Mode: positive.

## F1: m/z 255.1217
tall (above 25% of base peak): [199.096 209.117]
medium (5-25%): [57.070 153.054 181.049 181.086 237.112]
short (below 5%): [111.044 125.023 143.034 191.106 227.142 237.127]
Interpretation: Ion C13H19O5+, likely [M+H]+ of C13H18O5; structure open. Confidence 0.75. Eluted at 17.7 min.
Peak assignments: 237.112 = C13H17O4+ | 209.117 = C12H17O3+ | 199.096 = C10H15O4+ | 181.086 = C10H13O3+ | 181.049 = C9H9O4+ | 153.054 = C8H9O3+ | 143.034 = C6H7O4+ | 57.070 = C4H9+

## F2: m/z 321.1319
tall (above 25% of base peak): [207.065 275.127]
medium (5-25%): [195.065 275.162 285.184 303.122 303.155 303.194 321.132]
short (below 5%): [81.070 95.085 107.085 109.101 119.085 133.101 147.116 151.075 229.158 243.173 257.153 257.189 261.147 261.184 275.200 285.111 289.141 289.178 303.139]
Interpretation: mycophenolic acid, COc1c(C)c2c(c(O)c1CC=C(C)CCC(=O)O)C(=O)OC2 or a close isomer (C17H20O6, [M+H]+). Confidence 0.96. Eluted at 16.9 min.
Peak assignments: 321.132 = precursor | 303.122 = C17H19O5+ | 285.111 = C17H17O4+ | 275.127 = C16H19O4+ | 207.065 = C11H11O4+ | 195.065 = C10H11O4+ | 109.101 = C8H13+ | 95.085 = C7H11+
Possible structures for C17H20O6 [M+H]+ (probability): mycophenolic acid, COc1c(C)c2c(c(O)c1CC=C(C)CCC(=O)O)C(=O)OC2 0.21 | COc1c(C)c2c(c(O)c1CCC1(C)CCC(=O)O1)C(=O)OC2 0.04 | COc1c(C)c2c(c(O)c1CC=C(C)CCC(=O)O)CC(=O)O2 0.04 | COc1c(C)c2c(c(O)c1CC=CCCCC(=O)O)C(=O)OC2 0.03 | something else 0.68

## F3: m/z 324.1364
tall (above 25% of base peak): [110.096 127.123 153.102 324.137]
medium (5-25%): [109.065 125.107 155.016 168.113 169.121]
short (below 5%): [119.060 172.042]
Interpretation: C15H21N3O3S, seen as [M+H]+. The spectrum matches Gliclazide, Cc1ccc(S(=O)(=O)NC(=O)NN2CC3CCCC3C2)cc1 (MSI level 2). A positional isomer or stereoisomer could give the same spectrum. Eluted at 16.8 min.
Peak assignments: 324.137 = precursor | 172.042 = C7H10NO2S+ (piece *NS(=O)(=O)c1ccc(C)cc1) | 168.113 = C8H14N3O+ (piece *NC(=O)NN1CC2CCCC2C1) | 155.016 = C7H7O2S+ (piece *S(=O)(=O)c1ccc(C)cc1) | 153.102 = C8H13N2O+ (piece *C(=O)NN1CC2CCCC2C1) | 127.123 = C7H15N2+ (piece *NN1CC2CCCC2C1) | 125.107 = C7H13N2+ (piece *NN1CC2CCCC2C1) | 119.060 = C7H7N2+ | 110.096 = C7H12N+ (piece *N1CC2CCCC2C1) | 109.065 = C7H9O+

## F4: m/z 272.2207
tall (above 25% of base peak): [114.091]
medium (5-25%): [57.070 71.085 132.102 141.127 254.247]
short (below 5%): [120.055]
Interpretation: Ion C15H30NO3+, likely [M+H]+ of C15H29NO3; structure open. Class: Fatty Acyls. Confidence 0.98. Eluted at 17.7 min.
Peak assignments: 141.127 = C9H17O+ | 132.102 = C6H14NO2+ | 114.091 = C6H12NO+ | 71.085 = C5H11+ | 57.070 = C4H9+
Possible structures for C15H29NO3 [M+H]+ (probability): 6-(7-methyloctanoylamino)hexanoic acid, CC(C)CCCCCC(=O)NCCCCCC(=O)O 0.10 | something else 0.90

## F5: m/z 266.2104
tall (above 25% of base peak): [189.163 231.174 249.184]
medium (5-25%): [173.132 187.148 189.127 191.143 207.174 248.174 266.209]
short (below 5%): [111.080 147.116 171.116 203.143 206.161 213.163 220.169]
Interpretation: Composition C16H28NO2+; not identified further. Confidence 0.97. Eluted at 17.6 min.
Peak assignments: 266.209 = precursor | 249.184 = C16H25O2+ | 231.174 = C16H23O+ | 207.174 = C14H23O+ | 191.143 = C13H19O+ | 189.163 = C14H21+ | 189.127 = C13H17O+ | 187.148 = C14H19+ | 173.132 = C13H17+ | 147.116 = C11H15+

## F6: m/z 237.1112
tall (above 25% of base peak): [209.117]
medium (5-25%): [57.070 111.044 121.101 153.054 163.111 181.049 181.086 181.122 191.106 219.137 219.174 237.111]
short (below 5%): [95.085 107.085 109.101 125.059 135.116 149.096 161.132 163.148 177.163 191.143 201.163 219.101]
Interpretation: Composition C13H17O4+; not identified further. Confidence 0.99. May be an in-source fragment of F1. Eluted at 17.7 min.
Peak assignments: 237.111 = precursor | 209.117 = C12H17O3+ | 191.106 = C12H15O2+ | 181.122 = C11H17O2+ | 181.086 = C10H13O3+ | 181.049 = C9H9O4+ | 163.111 = C11H15O+ | 153.054 = C8H9O3+ | 135.116 = C10H15+ | 121.101 = C9H13+ | 111.044 = C6H7O2+ | 95.085 = C7H11+ | 57.070 = C4H9+

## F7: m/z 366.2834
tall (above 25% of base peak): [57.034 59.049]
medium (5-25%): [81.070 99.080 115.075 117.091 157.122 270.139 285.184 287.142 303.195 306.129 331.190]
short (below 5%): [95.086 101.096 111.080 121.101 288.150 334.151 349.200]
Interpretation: Ion C18H40NO6+, likely [M+NH4]+ of C18H36O6; structure open. Confidence 0.95. Eluted at 17.6 min.
Peak assignments: 157.122 = C9H17O2+ | 121.101 = C9H13+ | 117.091 = C6H13O2+ | 115.075 = C6H11O2+ | 101.096 = C6H13O+ | 99.080 = C6H11O+ | 81.070 = C6H9+ | 59.049 = C3H7O+ | 57.034 = C3H5O+
Possible structures for C18H36O6 [M+NH4]+ (probability): C=CCOCC(C)OCC(C)OCC(C)OCC(C)OCC(C)O 0.38 | C=CCOC(C)COC(C)COC(C)COC(C)COC(C)CO 0.17 | CC1COC(C)COC(C)COC(C)COC(C)COC(C)CO1 0.16 | something else 0.29

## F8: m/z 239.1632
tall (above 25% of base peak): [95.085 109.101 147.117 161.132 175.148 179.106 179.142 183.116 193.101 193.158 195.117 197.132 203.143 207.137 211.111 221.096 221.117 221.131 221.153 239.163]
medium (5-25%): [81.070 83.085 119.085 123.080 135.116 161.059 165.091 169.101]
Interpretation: Composition C14H23O3+; not identified further. Confidence 0.99. Eluted at 17.3 min.
Peak assignments: 239.163 = precursor | 221.153 = C14H21O2+ | 207.137 = C13H19O2+ | 203.143 = C14H19O+ | 193.158 = C13H21O+ | 179.142 = C12H19O+ | 179.106 = C11H15O2+ | 175.148 = C13H19+ | 169.101 = C13H13+ | 165.091 = C10H13O2+ | 161.132 = C12H17+ | 147.117 = C11H15+ | 135.116 = C10H15+ | 123.080 = C8H11O+ | 119.085 = C9H11+ | 109.101 = C8H13+ | 95.085 = C7H11+ | 83.085 = C6H11+ | 81.070 = C6H9+

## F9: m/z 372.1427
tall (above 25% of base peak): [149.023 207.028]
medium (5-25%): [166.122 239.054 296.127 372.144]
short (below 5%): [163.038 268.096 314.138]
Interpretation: Composition C20H22NO6+; not identified further. Confidence 0.97. Eluted at 17.4 min.
Peak assignments: 372.144 = precursor | 314.138 = C18H20NO4+ | 296.127 = C18H18NO3+ | 239.054 = C11H11O6+ | 207.028 = C10H7O5+ | 166.122 = C10H16NO+ | 149.023 = C8H5O3+

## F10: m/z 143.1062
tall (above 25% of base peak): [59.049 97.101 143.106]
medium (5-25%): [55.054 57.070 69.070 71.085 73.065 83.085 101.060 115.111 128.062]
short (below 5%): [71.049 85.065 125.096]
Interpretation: Composition C8H15O2+; not identified further. Confidence 1.00. Eluted at 17.9 min.
Peak assignments: 143.106 = precursor | 125.096 = C8H13O+ | 115.111 = C7H15O+ | 101.060 = C5H9O2+ | 97.101 = C7H13+ | 83.085 = C6H11+ | 73.065 = C4H9O+ | 71.085 = C5H11+ | 69.070 = C5H9+ | 59.049 = C3H7O+ | 57.070 = C4H9+ | 55.054 = C4H7+

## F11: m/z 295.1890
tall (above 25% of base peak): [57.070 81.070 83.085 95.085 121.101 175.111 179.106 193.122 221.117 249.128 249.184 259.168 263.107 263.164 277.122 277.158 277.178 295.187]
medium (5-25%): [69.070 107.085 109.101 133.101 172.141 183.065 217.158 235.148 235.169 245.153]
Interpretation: Composition C17H27O4+; not identified further. Confidence 0.98. Eluted at 17.6 min.
Peak assignments: 295.187 = precursor | 277.178 = C17H25O3+ | 263.164 = C16H23O3+ | 259.168 = C17H23O2+ | 249.184 = C16H25O2+ | 245.153 = C16H21O2+ | 235.169 = C15H23O2+ | 221.117 = C13H17O3+ | 217.158 = C15H21O+ | 193.122 = C12H17O2+ | 183.065 = C9H11O4+ | 179.106 = C11H15O2+ | 175.111 = C12H15O+ | 133.101 = C10H13+ | 121.101 = C9H13+ | 109.101 = C8H13+ | 107.085 = C8H11+ | 95.085 = C7H11+ | 83.085 = C6H11+ | 81.070 = C6H9+ | 69.070 = C5H9+ | 57.070 = C4H9+

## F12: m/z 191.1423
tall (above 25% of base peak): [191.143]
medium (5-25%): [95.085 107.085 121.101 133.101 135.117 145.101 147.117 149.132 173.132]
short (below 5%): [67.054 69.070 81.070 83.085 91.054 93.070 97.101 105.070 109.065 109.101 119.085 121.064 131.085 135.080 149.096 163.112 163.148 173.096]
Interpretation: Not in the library, but it fragments like b-Caryophyllene oxide (C=C1CCC2OC2(C)CCC2C1CC2(C)C) offset by -30.0470 = -C2H6. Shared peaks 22, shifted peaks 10. Formula C13H18O, [M+H]+. The scaffold is a hypothesis. Eluted at 17.8 min.
Peak assignments: 191.143 = precursor | 173.132 = C13H17+ | 163.148 = C12H19+ | 149.132 = C11H17+ | 149.096 = C10H13O+ | 147.117 = C11H15+ | 145.101 = C11H13+ | 135.117 = C10H15+ | 135.080 = C9H11O+ | 133.101 = C10H13+ | 131.085 = C10H11+ | 121.101 = C9H13+ | 121.064 = C8H9O+ | 119.085 = C9H11+ | 109.101 = C8H13+ | 109.065 = C7H9O+ | 107.085 = C8H11+ | 105.070 = C8H9+ | 97.101 = C7H13+ | 95.085 = C7H11+ | 93.070 = C7H9+ | 91.054 = C7H7+ | 83.085 = C6H11+ | 81.070 = C6H9+ | 69.070 = C5H9+ | 67.054 = C5H7+

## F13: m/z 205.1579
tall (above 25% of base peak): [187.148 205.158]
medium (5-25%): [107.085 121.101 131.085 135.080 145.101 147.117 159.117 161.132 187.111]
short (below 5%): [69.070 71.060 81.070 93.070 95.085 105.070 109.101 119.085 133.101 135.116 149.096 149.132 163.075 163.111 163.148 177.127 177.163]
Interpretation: Level 3: related to the [M+H-2H2O]+ ion of 5-hydroxyculmorin, CC1(C)C(O)CCC2(C)C3C(O)CC2(C)C(O)C31, with -CH2 (-14.0157 Da). (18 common, 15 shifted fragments) That gives C14H21O+. The scaffold is a hypothesis. Eluted at 17.7 min.
Peak assignments: 205.158 = precursor | 187.148 = C14H19+ | 177.163 = C13H21+ | 177.127 = C12H17O+ | 163.148 = C12H19+ | 163.111 = C11H15O+ | 161.132 = C12H17+ | 159.117 = C12H15+ | 149.132 = C11H17+ | 149.096 = C10H13O+ | 147.117 = C11H15+ | 145.101 = C11H13+ | 135.116 = C10H15+ | 135.080 = C9H11O+ | 133.101 = C10H13+ | 131.085 = C10H11+ | 121.101 = C9H13+ | 119.085 = C9H11+ | 109.101 = C8H13+ | 107.085 = C8H11+ | 105.070 = C8H9+ | 95.085 = C7H11+ | 93.070 = C7H9+ | 81.070 = C6H9+ | 69.070 = C5H9+

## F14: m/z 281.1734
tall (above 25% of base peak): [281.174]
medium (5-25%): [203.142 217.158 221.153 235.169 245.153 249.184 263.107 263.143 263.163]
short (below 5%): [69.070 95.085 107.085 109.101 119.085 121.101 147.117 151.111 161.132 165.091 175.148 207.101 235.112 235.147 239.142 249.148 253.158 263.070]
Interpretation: Composition C16H25O4+; not identified further. Confidence 1.00. Eluted at 16.9 min.
Peak assignments: 281.174 = precursor | 263.163 = C16H23O3+ | 249.148 = C15H21O3+ | 245.153 = C16H21O2+ | 235.169 = C15H23O2+ | 221.153 = C14H21O2+ | 217.158 = C15H21O+ | 207.101 = C12H15O3+ | 203.142 = C14H19O+ | 175.148 = C13H19+ | 165.091 = C10H13O2+ | 161.132 = C12H17+ | 151.111 = C10H15O+ | 147.117 = C11H15+ | 121.101 = C9H13+ | 119.085 = C9H11+ | 109.101 = C8H13+ | 107.085 = C8H11+ | 95.085 = C7H11+ | 69.070 = C5H9+

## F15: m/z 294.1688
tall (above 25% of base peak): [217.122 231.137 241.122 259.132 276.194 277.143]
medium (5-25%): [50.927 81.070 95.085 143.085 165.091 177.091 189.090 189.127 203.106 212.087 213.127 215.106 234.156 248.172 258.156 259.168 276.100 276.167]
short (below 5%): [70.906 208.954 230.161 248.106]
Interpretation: Ion C16H24NO4+, likely [M+NH4]+ of C16H20O4; structure open. Confidence 0.91. Eluted at 16.9 min.
Peak assignments: 277.143 = C16H21O4+ | 259.132 = C16H19O3+ | 241.122 = C16H17O2+ | 231.137 = C15H19O2+ | 217.122 = C14H17O2+ | 215.106 = C14H15O2+ | 213.127 = C15H17O+ | 203.106 = C13H15O2+ | 189.127 = C13H17O+ | 189.090 = C12H13O2+ | 177.091 = C11H13O2+ | 165.091 = C10H13O2+ | 143.085 = C11H11+ | 95.085 = C7H11+ | 81.070 = C6H9+
Possible structures for C16H20O4 [M+NH4]+ (probability): CC1=C(C)C(=O)C(CCC2(C)CCC(=O)O2)=C(C)C1=O 0.10 | something else 0.90

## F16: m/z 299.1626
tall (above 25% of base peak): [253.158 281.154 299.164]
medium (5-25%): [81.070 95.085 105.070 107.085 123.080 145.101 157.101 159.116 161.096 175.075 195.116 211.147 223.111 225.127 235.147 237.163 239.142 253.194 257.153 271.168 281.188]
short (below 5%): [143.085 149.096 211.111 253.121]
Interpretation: Composition C19H23O3+; not identified further. Confidence 1.00. Eluted at 17.2 min.
Peak assignments: 299.164 = precursor | 281.154 = C19H21O2+ | 271.168 = C18H23O2+ | 257.153 = C17H21O2+ | 253.158 = C18H21O+ | 253.121 = C17H17O2+ | 239.142 = C17H19O+ | 237.163 = C18H21+ | 235.147 = C18H19+ | 225.127 = C16H17O+ | 223.111 = C16H15O+ | 211.147 = C16H19+ | 211.111 = C15H15O+ | 195.116 = C15H15+ | 175.075 = C11H11O2+ | 161.096 = C11H13O+ | 159.116 = C12H15+ | 157.101 = C12H13+ | 149.096 = C10H13O+ | 145.101 = C11H13+ | 143.085 = C11H11+ | 123.080 = C8H11O+ | 107.085 = C8H11+ | 105.070 = C8H9+ | 95.085 = C7H11+ | 81.070 = C6H9+

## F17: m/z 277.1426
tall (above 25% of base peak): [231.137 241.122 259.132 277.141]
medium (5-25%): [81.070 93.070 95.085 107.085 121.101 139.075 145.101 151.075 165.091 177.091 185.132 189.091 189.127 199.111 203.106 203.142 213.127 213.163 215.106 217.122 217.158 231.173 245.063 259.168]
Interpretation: Unassigned. Eluted at 16.9 min.

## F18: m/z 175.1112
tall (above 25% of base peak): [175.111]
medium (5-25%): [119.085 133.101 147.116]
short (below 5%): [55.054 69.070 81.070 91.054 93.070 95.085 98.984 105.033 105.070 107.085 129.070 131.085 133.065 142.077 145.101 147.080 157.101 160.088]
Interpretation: Composition C12H15O+; not identified further. Confidence 1.00. Eluted at 17.1 min.
Peak assignments: 175.111 = precursor | 160.088 = C11H12O+• | 157.101 = C12H13+ | 147.116 = C11H15+ | 147.080 = C10H11O+ | 145.101 = C11H13+ | 133.101 = C10H13+ | 133.065 = C9H9O+ | 131.085 = C10H11+ | 129.070 = C10H9+ | 119.085 = C9H11+ | 107.085 = C8H11+ | 105.070 = C8H9+ | 105.033 = C7H5O+ | 95.085 = C7H11+ | 93.070 = C7H9+ | 91.054 = C7H7+ | 81.070 = C6H9+ | 69.070 = C5H9+ | 55.054 = C4H7+

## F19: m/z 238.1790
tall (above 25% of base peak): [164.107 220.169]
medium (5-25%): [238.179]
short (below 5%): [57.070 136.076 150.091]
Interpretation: Ion C14H24NO2+, likely [M+H]+ of C14H23NO2; structure open. Confidence 0.99. Eluted at 17.5 min.
Peak assignments: 238.179 = precursor | 220.169 = C14H22NO+ | 164.107 = C10H14NO+ | 136.076 = C8H10NO+ | 57.070 = C4H9+

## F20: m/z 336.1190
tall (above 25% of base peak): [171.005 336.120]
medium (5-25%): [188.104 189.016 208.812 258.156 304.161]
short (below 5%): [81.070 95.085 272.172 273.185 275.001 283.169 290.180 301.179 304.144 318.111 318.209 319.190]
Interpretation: C18H19NO4, seen as [M+Na]+; assigned to 2-[4-(Diethylamino)-2-hydroxybenzoyl]benzoic acid, CCN(CC)c1ccc(C(=O)c2ccccc2C(=O)O)c(O)c1. This ion alone may not settle the call. Confidence 0.92. Eluted at 17.6 min.
Peak assignments: 336.120 = precursor | 318.111 = C18H17NNaO3+ | 189.016 = C8H6NaO4+ | 188.104 = C10H15NNaO+

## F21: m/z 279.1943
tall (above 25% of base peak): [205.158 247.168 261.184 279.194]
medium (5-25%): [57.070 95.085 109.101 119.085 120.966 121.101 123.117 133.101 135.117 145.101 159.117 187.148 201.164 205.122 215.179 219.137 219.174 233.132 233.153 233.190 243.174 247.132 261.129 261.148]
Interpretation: Composition C17H27O3+; not identified further. Confidence 1.00. Eluted at 17.8 min.
Peak assignments: 279.194 = precursor | 261.184 = C17H25O2+ | 247.168 = C16H23O2+ | 243.174 = C17H23O+ | 233.190 = C16H25O+ | 233.153 = C15H21O2+ | 219.174 = C15H23O+ | 219.137 = C14H19O2+ | 215.179 = C16H23+ | 205.158 = C14H21O+ | 205.122 = C13H17O2+ | 201.164 = C15H21+ | 187.148 = C14H19+ | 159.117 = C12H15+ | 145.101 = C11H13+ | 135.117 = C10H15+ | 133.101 = C10H13+ | 123.117 = C9H15+ | 121.101 = C9H13+ | 119.085 = C9H11+ | 109.101 = C8H13+ | 95.085 = C7H11+ | 57.070 = C4H9+

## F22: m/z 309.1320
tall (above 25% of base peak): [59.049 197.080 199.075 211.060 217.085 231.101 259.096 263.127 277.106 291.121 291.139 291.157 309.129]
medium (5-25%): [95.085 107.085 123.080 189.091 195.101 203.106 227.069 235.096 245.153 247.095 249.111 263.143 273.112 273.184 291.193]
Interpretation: Ion C16H21O6+, likely [M+H]+ of C16H20O6; structure open. Confidence 0.88. Eluted at 16.8 min.
Peak assignments: 309.129 = precursor | 291.121 = C16H19O5+ | 277.106 = C15H17O5+ | 273.112 = C16H17O4+ | 263.127 = C15H19O4+ | 259.096 = C15H15O4+ | 249.111 = C14H17O4+ | 247.095 = C14H15O4+ | 235.096 = C13H15O4+ | 231.101 = C14H15O3+ | 227.069 = C14H11O3+ | 217.085 = C13H13O3+ | 211.060 = C10H11O5+ | 203.106 = C13H15O2+ | 199.075 = C13H11O2+ | 197.080 = C10H13O4+ | 195.101 = C11H15O3+ | 189.091 = C12H13O2+ | 123.080 = C8H11O+ | 107.085 = C8H11+ | 95.085 = C7H11+ | 59.049 = C3H7O+

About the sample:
Acquired on: Q Exactive HF
Material: river surface water
Setting: river, Luxembourg monitoring
Extract: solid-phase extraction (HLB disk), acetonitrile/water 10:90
Method: LC-HRMS Q Exactive HF, positive mode
Title: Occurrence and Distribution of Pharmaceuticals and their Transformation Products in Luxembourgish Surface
